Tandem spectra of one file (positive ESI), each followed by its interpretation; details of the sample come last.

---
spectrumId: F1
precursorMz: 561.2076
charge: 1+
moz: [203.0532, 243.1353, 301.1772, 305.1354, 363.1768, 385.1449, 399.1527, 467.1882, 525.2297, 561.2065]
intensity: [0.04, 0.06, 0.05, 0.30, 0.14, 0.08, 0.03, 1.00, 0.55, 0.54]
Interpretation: No confident match or formula. Eluted at 4.7 min.

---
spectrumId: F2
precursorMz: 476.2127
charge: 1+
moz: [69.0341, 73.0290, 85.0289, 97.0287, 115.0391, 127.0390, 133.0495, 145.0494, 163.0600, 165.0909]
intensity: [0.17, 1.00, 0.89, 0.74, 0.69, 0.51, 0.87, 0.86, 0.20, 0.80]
ion: ["C4H5O+", "C3H5O2+", "C4H5O2+", "C5H5O2+", "C5H7O3+", "C6H7O3+", "C5H9O4+", "C6H9O4+", "C6H11O5+", null]
Interpretation: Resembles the [M+NH4]+ spectrum of Glucopyranoside, 2-phenylethyl 2-O-beta-D-xylopyranosyl- (OCC1OC(OCCc2ccccc2)C(OC2OCC(O)C(O)C2O)C(O)C1O, m/z 434.2021); the precursor differs by +C2H2O. So [M+NH4]+ of C21H30O11. Probably an acetyl group added; the site is not known. The formula is firmer than the structure. Eluted at 4.7 min.

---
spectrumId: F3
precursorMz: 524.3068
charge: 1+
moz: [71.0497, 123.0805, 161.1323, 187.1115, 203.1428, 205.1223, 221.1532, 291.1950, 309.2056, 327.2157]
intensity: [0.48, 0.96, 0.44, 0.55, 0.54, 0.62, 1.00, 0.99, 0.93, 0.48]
ion: ["C4H7O+", "C8H11O+", "C12H17+", "C13H15O+", "C14H19O+", "C13H17O2+", "C14H21O2+", null, null, "C18H31O5+"]
Interpretation: C24H46NO11+; most likely C24H42O11 as [M+NH4]+. No structure assigned. Eluted at 4.7 min.

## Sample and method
Sample origin: Leucanthemum
Acquired on: Orbitrap Fusion
Sample: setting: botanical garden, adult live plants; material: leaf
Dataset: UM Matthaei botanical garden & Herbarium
